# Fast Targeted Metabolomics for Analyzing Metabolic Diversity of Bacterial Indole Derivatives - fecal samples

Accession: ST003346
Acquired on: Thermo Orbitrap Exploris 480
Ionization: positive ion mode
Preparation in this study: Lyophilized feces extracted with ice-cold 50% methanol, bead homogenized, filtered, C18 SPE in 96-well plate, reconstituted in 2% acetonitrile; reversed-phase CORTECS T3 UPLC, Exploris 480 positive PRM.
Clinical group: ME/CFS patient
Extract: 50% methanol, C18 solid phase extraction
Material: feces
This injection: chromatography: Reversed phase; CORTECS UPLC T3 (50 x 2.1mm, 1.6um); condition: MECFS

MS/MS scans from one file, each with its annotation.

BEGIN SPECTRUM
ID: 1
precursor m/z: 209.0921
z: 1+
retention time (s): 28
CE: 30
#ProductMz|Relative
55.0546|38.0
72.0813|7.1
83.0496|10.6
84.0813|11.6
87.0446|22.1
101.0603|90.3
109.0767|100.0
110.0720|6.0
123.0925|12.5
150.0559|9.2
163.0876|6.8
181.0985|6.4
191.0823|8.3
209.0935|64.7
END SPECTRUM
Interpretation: Likely formula C10H12N2O3 ([M+H]+, ion C10H13N2O3+).
Assigned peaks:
55.0546: C4H7+ (loss of C6H6N2O3)
72.0813: C4H10N+ (loss of C6H3NO3)
83.0496: C5H7O+ (loss of C5H6N2O2)
84.0813: C5H10N+ (loss of C5H3NO3)
87.0446: C4H7O2+ (loss of C6H6N2O)
101.0603: C5H9O2+ (loss of C5H4N2O)
109.0767: C6H9N2+ (loss of C4H4O3)
123.0925: C7H11N2+ (loss of C3H2O3)
150.0559: C8H8NO2+ (loss of C2H5NO)
163.0876: C9H11N2O+ (loss of CH2O2)
181.0985: C9H13N2O2+ (loss of CO)
191.0823: C10H11N2O2+ (loss of H2O)
209.0935: C10H13N2O3+ precursor

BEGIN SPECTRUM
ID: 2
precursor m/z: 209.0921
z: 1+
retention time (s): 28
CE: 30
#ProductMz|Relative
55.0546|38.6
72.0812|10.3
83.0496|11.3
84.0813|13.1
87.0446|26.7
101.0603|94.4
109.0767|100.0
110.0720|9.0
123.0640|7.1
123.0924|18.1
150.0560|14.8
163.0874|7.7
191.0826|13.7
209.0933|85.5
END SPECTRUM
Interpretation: Likely formula C10H12N2O3 ([M+H]+, ion C10H13N2O3+).
Assigned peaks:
55.0546: C4H7+ (loss of C6H6N2O3)
72.0812: C4H10N+ (loss of C6H3NO3)
83.0496: C5H7O+ (loss of C5H6N2O2)
84.0813: C5H10N+ (loss of C5H3NO3)
87.0446: C4H7O2+ (loss of C6H6N2O)
101.0603: C5H9O2+ (loss of C5H4N2O)
109.0767: C6H9N2+ (loss of C4H4O3)
123.0924: C7H11N2+ (loss of C3H2O3)
150.0560: C8H8NO2+ (loss of C2H5NO)
163.0874: C9H11N2O+ (loss of CH2O2)
191.0826: C10H11N2O2+ (loss of H2O)
209.0933: C10H13N2O3+ precursor

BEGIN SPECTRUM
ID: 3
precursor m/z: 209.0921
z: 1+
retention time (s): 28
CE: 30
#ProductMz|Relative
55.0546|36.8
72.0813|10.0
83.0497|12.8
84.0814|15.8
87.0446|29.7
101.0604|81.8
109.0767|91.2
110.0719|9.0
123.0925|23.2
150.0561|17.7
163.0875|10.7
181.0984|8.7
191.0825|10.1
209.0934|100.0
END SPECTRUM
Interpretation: Likely formula C10H12N2O3 ([M+H]+, ion C10H13N2O3+).
Assigned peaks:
55.0546: C4H7+ (loss of C6H6N2O3)
72.0813: C4H10N+ (loss of C6H3NO3)
83.0497: C5H7O+ (loss of C5H6N2O2)
84.0814: C5H10N+ (loss of C5H3NO3)
87.0446: C4H7O2+ (loss of C6H6N2O)
101.0604: C5H9O2+ (loss of C5H4N2O)
109.0767: C6H9N2+ (loss of C4H4O3)
123.0925: C7H11N2+ (loss of C3H2O3)
150.0561: C8H8NO2+ (loss of C2H5NO)
163.0875: C9H11N2O+ (loss of CH2O2)
181.0984: C9H13N2O2+ (loss of CO)
191.0825: C10H11N2O2+ (loss of H2O)
209.0934: C10H13N2O3+ precursor

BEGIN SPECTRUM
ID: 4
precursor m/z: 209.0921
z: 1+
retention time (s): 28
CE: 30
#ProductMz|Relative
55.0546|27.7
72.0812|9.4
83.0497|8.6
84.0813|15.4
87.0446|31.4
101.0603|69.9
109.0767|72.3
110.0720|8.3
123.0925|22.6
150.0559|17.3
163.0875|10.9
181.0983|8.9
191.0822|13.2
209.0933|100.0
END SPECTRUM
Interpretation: Likely formula C10H12N2O3 ([M+H]+, ion C10H13N2O3+).
Assigned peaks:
55.0546: C4H7+ (loss of C6H6N2O3)
72.0812: C4H10N+ (loss of C6H3NO3)
83.0497: C5H7O+ (loss of C5H6N2O2)
84.0813: C5H10N+ (loss of C5H3NO3)
87.0446: C4H7O2+ (loss of C6H6N2O)
101.0603: C5H9O2+ (loss of C5H4N2O)
109.0767: C6H9N2+ (loss of C4H4O3)
123.0925: C7H11N2+ (loss of C3H2O3)
150.0559: C8H8NO2+ (loss of C2H5NO)
163.0875: C9H11N2O+ (loss of CH2O2)
181.0983: C9H13N2O2+ (loss of CO)
191.0822: C10H11N2O2+ (loss of H2O)
209.0933: C10H13N2O3+ precursor

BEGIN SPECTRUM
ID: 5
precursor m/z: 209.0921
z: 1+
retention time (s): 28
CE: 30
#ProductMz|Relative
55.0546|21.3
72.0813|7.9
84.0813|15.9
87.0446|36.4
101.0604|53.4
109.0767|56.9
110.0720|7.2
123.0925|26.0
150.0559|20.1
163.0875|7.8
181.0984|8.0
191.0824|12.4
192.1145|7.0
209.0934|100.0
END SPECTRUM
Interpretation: Likely formula C10H12N2O3 ([M+H]+, ion C10H13N2O3+).
Assigned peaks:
55.0546: C4H7+ (loss of C6H6N2O3)
72.0813: C4H10N+ (loss of C6H3NO3)
84.0813: C5H10N+ (loss of C5H3NO3)
87.0446: C4H7O2+ (loss of C6H6N2O)
101.0604: C5H9O2+ (loss of C5H4N2O)
109.0767: C6H9N2+ (loss of C4H4O3)
123.0925: C7H11N2+ (loss of C3H2O3)
150.0559: C8H8NO2+ (loss of C2H5NO)
163.0875: C9H11N2O+ (loss of CH2O2)
181.0984: C9H13N2O2+ (loss of CO)
191.0824: C10H11N2O2+ (loss of H2O)
209.0934: C10H13N2O3+ precursor

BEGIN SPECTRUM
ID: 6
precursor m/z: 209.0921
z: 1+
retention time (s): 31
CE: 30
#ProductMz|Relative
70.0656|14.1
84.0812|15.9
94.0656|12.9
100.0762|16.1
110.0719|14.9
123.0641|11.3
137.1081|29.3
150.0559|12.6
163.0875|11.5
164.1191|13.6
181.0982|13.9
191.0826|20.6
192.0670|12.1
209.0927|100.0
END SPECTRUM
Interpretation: Likely formula C10H12N2O3 ([M+H]+, ion C10H13N2O3+).
Assigned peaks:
70.0656: C4H8N+ (loss of C6H5NO3)
84.0812: C5H10N+ (loss of C5H3NO3)
94.0656: C6H8N+ (loss of C4H5NO3)
100.0762: C5H10NO+ (loss of C5H3NO2)
137.1081: C8H13N2+ (loss of C2O3)
150.0559: C8H8NO2+ (loss of C2H5NO)
163.0875: C9H11N2O+ (loss of CH2O2)
181.0982: C9H13N2O2+ (loss of CO)
191.0826: C10H11N2O2+ (loss of H2O)
192.0670: C10H10NO3+ (loss of NH3)
209.0927: C10H13N2O3+ precursor

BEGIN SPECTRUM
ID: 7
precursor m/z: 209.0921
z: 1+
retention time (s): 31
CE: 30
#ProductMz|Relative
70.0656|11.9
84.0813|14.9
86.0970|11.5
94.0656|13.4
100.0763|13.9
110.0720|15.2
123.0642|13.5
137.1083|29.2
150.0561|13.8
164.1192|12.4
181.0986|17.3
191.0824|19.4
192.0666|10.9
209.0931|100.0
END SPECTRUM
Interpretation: Likely formula C10H12N2O3 ([M+H]+, ion C10H13N2O3+).
Assigned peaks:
70.0656: C4H8N+ (loss of C6H5NO3)
84.0813: C5H10N+ (loss of C5H3NO3)
94.0656: C6H8N+ (loss of C4H5NO3)
100.0763: C5H10NO+ (loss of C5H3NO2)
137.1083: C8H13N2+ (loss of C2O3)
150.0561: C8H8NO2+ (loss of C2H5NO)
181.0986: C9H13N2O2+ (loss of CO)
191.0824: C10H11N2O2+ (loss of H2O)
192.0666: C10H10NO3+ (loss of NH3)
209.0931: C10H13N2O3+ precursor

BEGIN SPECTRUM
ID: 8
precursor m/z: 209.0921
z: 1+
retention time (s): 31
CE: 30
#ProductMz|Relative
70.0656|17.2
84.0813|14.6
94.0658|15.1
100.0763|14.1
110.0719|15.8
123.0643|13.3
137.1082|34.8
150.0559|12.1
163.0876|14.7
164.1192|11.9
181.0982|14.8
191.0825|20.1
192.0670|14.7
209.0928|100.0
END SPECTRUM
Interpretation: Likely formula C10H12N2O3 ([M+H]+, ion C10H13N2O3+).
Assigned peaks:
70.0656: C4H8N+ (loss of C6H5NO3)
84.0813: C5H10N+ (loss of C5H3NO3)
94.0658: C6H8N+ (loss of C4H5NO3)
100.0763: C5H10NO+ (loss of C5H3NO2)
137.1082: C8H13N2+ (loss of C2O3)
150.0559: C8H8NO2+ (loss of C2H5NO)
163.0876: C9H11N2O+ (loss of CH2O2)
181.0982: C9H13N2O2+ (loss of CO)
191.0825: C10H11N2O2+ (loss of H2O)
192.0670: C10H10NO3+ (loss of NH3)
209.0928: C10H13N2O3+ precursor
